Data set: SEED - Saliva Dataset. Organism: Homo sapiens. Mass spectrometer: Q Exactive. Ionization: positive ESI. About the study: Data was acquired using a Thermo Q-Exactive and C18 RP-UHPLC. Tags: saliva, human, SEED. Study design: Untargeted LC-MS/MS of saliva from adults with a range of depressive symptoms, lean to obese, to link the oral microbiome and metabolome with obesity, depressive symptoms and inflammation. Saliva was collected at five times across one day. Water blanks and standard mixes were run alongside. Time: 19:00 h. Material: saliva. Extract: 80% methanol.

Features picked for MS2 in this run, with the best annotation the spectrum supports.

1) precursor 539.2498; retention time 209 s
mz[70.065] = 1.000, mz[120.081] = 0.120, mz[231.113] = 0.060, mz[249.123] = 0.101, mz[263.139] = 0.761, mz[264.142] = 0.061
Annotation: Ion formula C28H35N4O7+; adduct and structure open. Likely class: Polypeptides.
Assigned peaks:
  70.065 C4H8N+
  120.081 C8H10N+
  231.113 C13H15N2O2+
  249.123 C13H17N2O3+
  263.139 C14H19N2O3+

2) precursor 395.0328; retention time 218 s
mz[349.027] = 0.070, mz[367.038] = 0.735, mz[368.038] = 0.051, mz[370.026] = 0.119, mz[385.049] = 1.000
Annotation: No annotation.

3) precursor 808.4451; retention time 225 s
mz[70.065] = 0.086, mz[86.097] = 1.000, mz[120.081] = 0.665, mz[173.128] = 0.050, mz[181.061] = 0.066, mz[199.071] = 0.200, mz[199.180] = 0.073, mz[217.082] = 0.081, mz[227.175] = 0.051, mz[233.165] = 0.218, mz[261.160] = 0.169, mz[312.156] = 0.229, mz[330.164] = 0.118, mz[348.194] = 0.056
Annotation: Ion formula C38H62N7O12+; adduct and structure open.
Assigned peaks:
  70.065 C4H8N+
  86.097 C5H12N+
  120.081 C8H10N+
  173.128 C8H17N2O2+
  181.061 C8H9N2O3+
  199.071 C8H11N2O4+
  199.180 C11H23N2O+
  217.082 C8H13N2O5+
  227.175 C12H23N2O2+
  233.165 C14H21N2O+
  261.160 C15H21N2O2+
  348.194 C19H22N7+

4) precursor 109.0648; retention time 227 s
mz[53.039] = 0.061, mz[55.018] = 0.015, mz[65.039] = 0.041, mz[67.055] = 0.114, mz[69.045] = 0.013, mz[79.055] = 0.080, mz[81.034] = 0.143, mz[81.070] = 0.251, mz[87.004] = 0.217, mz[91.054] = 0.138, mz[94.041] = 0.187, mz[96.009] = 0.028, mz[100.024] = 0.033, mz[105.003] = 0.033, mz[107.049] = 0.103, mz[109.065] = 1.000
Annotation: C7H9O+; most likely C7H8O as [M+H]+. No structure assigned.
Assigned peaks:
  53.039 C4H5+ (C3H4O lost)
  55.018 C3H3O+ (C4H6 lost)
  65.039 C5H5+ (C2H4O lost)
  67.055 C5H7+ (C2H2O lost)
  79.055 C6H7+ (CH2O lost)
  81.034 C5H5O+ (C2H4 lost)
  81.070 C6H9+ (CO lost)
  91.054 C7H7+ (H2O lost)
  94.041 C6H6O+•
  109.065 precursor
Candidates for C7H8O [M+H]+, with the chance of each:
  0.19 p-cresol, Cc1ccc(O)cc1
  0.10 O-Cresol, Cc1ccccc1O
  0.05 Cc1cccc(O)c1
  0.04 Benzyl alcohol, OCc1ccccc1
  0.62 other

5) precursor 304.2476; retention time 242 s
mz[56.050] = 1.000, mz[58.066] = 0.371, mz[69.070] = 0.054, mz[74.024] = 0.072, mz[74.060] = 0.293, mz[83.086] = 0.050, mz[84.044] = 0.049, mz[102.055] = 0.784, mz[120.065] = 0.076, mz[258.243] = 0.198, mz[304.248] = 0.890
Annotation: C16H34NO4+; most likely C16H33NO4 as [M+H]+. No structure assigned.
Assigned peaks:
  56.050 C3H6N+
  58.066 C3H8N+
  69.070 C5H9+
  74.024 C2H4NO2+
  74.060 C3H8NO+
  83.086 C6H11+
  84.044 C4H6NO+
  102.055 C4H8NO2+
  120.065 C4H10NO3+
  258.243 C15H32NO2+ (CH2O2 lost)
  304.248 precursor
